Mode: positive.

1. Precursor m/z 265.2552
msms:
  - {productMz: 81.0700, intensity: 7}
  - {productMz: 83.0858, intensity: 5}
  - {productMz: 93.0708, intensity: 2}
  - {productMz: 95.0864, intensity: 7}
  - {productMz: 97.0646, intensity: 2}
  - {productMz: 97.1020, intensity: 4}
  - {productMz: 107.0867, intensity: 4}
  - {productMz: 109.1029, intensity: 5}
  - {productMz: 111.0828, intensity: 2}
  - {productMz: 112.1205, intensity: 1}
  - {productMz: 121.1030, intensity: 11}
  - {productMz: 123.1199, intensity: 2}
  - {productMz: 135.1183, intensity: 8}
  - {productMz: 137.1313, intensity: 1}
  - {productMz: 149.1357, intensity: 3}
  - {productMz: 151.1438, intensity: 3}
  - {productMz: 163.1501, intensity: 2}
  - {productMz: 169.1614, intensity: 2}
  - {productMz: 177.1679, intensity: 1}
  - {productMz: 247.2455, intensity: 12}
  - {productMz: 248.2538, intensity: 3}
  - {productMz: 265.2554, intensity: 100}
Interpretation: Ion formula C18H33O+; adduct and structure open. Possibly formed in the source. tR 9.8 min.
Assigned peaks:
265.2554 precursor
247.2455 C18H31+
169.1614 C11H21O+
163.1501 C12H19+
135.1183 C10H15+
121.1030 C9H13+
111.0828 C7H11O+
109.1029 C8H13+
107.0867 C8H11+
97.1020 C7H13+
97.0646 C6H9O+
95.0864 C7H11+
93.0708 C7H9+
83.0858 C6H11+
81.0700 C6H9+

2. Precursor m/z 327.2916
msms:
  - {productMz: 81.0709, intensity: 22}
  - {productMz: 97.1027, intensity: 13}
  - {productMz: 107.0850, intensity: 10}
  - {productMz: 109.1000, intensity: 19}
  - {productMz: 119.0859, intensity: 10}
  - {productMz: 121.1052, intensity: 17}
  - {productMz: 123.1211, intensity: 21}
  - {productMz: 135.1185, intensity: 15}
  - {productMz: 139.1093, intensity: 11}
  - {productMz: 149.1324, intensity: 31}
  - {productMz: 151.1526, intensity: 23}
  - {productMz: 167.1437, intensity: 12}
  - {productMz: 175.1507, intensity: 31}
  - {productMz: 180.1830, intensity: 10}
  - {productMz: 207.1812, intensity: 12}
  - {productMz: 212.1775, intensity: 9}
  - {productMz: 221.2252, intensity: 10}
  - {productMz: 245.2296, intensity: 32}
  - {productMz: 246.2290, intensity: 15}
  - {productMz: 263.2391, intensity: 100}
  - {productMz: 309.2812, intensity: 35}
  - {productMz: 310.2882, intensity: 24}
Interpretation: Ion formula C20H39O3+; adduct and structure open. Class: Fatty Acyls. tR 9.9 min.
Assigned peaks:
309.2812 C20H37O2+
263.2391 C18H31O+
245.2296 C18H29+
221.2252 C16H29+
175.1507 C13H19+
167.1437 C11H19O+
149.1324 C11H17+
135.1185 C10H15+
119.0859 C9H11+
109.1000 C8H13+
107.0850 C8H11+
97.1027 C7H13+
81.0709 C6H9+

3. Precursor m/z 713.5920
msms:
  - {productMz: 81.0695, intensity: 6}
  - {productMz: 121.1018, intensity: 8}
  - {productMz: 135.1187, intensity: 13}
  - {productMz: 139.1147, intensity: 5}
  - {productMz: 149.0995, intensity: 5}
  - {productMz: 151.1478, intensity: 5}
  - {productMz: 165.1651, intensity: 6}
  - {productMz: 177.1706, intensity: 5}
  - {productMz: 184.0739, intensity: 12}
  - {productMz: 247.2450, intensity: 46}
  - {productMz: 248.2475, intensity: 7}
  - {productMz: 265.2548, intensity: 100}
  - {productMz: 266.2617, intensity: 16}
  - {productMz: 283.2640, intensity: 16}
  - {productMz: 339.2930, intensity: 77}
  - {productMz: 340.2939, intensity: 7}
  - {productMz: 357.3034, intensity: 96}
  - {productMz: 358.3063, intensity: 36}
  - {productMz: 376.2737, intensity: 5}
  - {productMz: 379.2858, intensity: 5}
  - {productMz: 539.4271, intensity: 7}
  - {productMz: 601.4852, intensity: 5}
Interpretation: Ion formula C42H81O8+; adduct and structure open. tR 10.0 min.
Assigned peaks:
379.2858 C23H39O4+
357.3034 C21H41O4+
339.2930 C21H39O3+
283.2640 C18H35O2+
265.2548 C18H33O+
247.2450 C18H31+
165.1651 C12H21+
151.1478 C11H19+
135.1187 C10H15+
121.1018 C9H13+
81.0695 C6H9+

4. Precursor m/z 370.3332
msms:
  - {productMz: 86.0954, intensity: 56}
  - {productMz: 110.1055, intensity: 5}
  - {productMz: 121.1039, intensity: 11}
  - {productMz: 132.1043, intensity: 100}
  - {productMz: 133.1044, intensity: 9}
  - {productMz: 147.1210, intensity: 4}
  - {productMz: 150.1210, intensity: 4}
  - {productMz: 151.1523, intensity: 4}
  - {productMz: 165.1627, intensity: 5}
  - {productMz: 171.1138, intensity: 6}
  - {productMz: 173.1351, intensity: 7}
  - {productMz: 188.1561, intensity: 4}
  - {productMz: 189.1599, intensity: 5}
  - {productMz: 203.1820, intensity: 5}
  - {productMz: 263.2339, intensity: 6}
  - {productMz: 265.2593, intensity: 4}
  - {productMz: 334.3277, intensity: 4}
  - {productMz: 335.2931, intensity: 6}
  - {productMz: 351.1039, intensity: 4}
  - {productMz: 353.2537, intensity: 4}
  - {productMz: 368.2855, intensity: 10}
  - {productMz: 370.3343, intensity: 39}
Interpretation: Ion formula C22H44NO3+; adduct and structure open. tR 10.2 min.
Assigned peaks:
370.3343 precursor
335.2931 C22H39O2+
203.1820 C15H23+
173.1351 C13H17+
132.1043 C6H14NO2+
86.0954 C5H12N+

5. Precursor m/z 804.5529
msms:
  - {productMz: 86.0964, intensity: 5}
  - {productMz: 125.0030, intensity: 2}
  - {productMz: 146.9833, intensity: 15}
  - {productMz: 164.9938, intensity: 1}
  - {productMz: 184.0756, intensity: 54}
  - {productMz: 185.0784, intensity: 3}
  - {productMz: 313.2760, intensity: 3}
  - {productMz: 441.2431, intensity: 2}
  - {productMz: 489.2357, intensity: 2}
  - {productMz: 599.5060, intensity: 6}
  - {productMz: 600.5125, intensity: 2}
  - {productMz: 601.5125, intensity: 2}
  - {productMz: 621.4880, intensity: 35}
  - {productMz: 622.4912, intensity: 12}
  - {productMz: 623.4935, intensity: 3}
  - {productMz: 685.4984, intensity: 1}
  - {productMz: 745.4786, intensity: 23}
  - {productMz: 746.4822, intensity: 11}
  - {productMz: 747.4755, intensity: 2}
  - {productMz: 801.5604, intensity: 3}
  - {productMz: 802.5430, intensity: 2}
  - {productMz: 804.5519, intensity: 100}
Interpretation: Ion formula C44H80NNaO8P+; adduct and structure open. Class: Glycerophospholipids. tR 10.3 min.
Assigned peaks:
804.5519 precursor
745.4786 C41H71NaO8P+
313.2760 C19H37O3+
86.0964 C5H12N+

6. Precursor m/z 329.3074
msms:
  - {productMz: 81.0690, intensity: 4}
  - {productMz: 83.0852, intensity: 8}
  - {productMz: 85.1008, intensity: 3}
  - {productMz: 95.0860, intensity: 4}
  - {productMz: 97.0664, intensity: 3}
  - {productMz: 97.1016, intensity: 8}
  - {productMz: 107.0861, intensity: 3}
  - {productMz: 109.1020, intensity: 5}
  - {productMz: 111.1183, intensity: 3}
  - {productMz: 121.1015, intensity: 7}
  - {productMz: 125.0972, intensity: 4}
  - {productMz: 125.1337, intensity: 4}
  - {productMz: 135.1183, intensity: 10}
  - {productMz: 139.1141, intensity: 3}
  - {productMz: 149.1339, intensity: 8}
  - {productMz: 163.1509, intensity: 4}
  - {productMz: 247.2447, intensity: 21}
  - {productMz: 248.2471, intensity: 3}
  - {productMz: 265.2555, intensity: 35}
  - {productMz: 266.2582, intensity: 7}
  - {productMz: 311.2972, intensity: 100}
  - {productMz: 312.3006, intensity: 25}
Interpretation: Level 3: related to the [M+H]+ ion of Methyl 12-hydroxyoctadecanoate, CCCCCCC(O)CCCCCCCCCCC(=O)OC, with +CH2 (+14.0157 Da). 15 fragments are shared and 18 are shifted. Likely C20H40O3, observed as [M+H]+. Probably one more CH2 (methylated form or homolog); the site is not known. The link is tentative. tR 10.3 min.
Assigned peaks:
311.2972 C20H39O2+
265.2555 C18H33O+
247.2447 C18H31+
163.1509 C12H19+
149.1339 C11H17+
139.1141 C9H15O+
135.1183 C10H15+
125.1337 C9H17+
125.0972 C8H13O+
121.1015 C9H13+
111.1183 C8H15+
109.1020 C8H13+
107.0861 C8H11+
97.1016 C7H13+
97.0664 C6H9O+
95.0860 C7H11+
85.1008 C6H13+
83.0852 C6H11+
81.0690 C6H9+

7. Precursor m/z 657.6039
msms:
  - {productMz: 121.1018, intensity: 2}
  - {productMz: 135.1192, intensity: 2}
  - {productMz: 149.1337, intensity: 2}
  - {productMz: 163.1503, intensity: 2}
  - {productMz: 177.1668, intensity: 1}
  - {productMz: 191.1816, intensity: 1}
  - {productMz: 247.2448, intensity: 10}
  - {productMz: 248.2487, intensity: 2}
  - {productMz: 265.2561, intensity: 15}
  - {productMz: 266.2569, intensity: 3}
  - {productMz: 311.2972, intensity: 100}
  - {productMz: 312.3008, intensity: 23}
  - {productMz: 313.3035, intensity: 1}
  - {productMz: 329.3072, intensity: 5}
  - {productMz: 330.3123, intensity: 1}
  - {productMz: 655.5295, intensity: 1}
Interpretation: Ion formula C40H81O6+; adduct and structure open. Class: Fatty Acyls. tR 10.4 min.
Assigned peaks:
329.3072 C20H41O3+
311.2972 C20H39O2+
265.2561 C18H33O+
247.2448 C18H31+

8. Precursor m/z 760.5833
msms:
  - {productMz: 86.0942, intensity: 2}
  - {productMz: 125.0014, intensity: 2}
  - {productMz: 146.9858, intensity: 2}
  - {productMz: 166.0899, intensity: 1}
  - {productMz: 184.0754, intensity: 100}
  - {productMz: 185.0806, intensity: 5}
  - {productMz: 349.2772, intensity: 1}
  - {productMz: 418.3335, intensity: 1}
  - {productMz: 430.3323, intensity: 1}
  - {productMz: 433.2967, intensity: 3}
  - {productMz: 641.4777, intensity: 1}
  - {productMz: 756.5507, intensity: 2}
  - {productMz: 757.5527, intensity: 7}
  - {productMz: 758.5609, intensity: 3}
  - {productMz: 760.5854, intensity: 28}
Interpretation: Ion C42H83NO8P+, likely [M+H]+ of C42H82NO8P; structure open. tR 10.4 min.

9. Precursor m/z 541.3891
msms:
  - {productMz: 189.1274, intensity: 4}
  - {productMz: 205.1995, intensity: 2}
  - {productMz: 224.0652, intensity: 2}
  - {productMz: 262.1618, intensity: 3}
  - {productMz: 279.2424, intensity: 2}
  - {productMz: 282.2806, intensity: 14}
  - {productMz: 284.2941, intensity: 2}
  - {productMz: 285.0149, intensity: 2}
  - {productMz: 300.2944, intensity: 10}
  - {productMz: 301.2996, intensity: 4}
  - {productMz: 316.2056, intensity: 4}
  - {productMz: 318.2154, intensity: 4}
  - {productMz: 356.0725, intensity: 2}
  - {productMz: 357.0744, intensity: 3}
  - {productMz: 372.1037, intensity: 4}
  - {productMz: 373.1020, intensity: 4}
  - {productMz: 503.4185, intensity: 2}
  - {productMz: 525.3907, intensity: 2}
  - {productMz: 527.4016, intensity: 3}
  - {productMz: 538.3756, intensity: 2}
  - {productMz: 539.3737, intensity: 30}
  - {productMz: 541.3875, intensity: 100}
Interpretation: Unassigned. tR 10.5 min.

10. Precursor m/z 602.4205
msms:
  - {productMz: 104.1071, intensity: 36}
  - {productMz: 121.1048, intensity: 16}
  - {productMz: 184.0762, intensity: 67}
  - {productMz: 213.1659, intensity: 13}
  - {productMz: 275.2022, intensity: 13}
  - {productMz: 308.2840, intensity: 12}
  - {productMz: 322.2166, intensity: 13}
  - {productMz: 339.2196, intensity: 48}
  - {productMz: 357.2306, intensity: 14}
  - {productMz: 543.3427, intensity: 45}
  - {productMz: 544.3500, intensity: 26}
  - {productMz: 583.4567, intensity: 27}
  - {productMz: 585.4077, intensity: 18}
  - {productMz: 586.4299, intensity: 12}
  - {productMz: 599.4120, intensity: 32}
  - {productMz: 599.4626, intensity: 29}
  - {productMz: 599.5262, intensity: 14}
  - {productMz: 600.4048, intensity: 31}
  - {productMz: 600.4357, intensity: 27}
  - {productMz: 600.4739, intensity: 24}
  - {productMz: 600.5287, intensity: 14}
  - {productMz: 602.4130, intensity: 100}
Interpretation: No confident match or formula. tR 10.5 min.

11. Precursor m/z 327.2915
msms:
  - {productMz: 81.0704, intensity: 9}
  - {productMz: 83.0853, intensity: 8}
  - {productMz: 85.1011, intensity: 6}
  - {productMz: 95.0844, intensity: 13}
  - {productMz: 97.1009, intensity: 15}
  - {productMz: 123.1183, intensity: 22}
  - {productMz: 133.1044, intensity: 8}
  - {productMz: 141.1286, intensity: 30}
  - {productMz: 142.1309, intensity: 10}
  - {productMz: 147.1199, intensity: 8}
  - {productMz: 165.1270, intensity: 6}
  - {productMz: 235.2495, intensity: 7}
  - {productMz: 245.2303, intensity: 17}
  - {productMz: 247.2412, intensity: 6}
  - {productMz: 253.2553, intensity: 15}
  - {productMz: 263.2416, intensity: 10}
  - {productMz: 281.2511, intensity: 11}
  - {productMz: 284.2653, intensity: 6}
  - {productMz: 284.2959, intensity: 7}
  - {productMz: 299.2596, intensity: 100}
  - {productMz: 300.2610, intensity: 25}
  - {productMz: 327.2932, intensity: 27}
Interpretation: Ion C20H39O3+, likely [M+H]+ of C20H38O3; structure open. tR 10.6 min.
Structure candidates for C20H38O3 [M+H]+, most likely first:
ethyl 10-oxooctadecanoate, CCCCCCCCC(=O)CCCCCCCCC(=O)OCC (0.25)
not listed (0.75)
Assigned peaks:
327.2932 precursor
299.2596 C18H35O3+
281.2511 C18H33O2+
263.2416 C18H31O+
253.2553 C17H33O+
247.2412 C18H31+
245.2303 C18H29+
165.1270 C11H17O+
141.1286 C9H17O+
123.1183 C9H15+
97.1009 C7H13+
95.0844 C7H11+
85.1011 C6H13+
83.0853 C6H11+
81.0704 C6H9+

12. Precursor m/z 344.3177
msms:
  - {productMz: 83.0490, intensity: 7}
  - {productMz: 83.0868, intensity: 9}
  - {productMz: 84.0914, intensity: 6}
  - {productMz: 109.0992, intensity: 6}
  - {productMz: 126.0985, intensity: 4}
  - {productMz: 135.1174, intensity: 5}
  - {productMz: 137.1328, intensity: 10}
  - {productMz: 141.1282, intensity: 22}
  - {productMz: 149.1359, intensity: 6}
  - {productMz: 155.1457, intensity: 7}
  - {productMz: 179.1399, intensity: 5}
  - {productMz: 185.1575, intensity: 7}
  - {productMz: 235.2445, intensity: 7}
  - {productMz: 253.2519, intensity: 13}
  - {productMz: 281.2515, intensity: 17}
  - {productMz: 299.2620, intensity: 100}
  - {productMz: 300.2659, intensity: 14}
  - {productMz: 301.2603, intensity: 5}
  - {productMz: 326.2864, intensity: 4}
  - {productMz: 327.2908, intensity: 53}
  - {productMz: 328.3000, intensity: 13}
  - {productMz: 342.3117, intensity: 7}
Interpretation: Ion C20H42NO3+, likely [M+NH4]+ of C20H38O3; structure open. Class: Fatty Acyls. tR 10.6 min.
Structure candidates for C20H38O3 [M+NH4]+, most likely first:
ethyl 10-oxooctadecanoate, CCCCCCCCC(=O)CCCCCCCCC(=O)OCC (0.15)
not listed (0.85)
Assigned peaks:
327.2908 C20H39O3+
299.2620 C18H35O3+
281.2515 C18H33O2+
253.2519 C17H33O+
235.2445 C17H31+
155.1457 C10H19O+
141.1282 C9H17O+
137.1328 C10H17+
135.1174 C10H15+
83.0868 C6H11+
83.0490 C5H7O+

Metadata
Sample origin: Mus musculus
MS platform: maXis
Run details: time: 11 months; material: feces; antibiotics: none; strain: C57Bl/6; extract: ethanol-water (9:1); treatment: high-fat diet; genotype: Cd8a knockout; method: reverse phase C18, ESI positive, maXis Impact HD; health: NASH, HCC, CD8KO
Project: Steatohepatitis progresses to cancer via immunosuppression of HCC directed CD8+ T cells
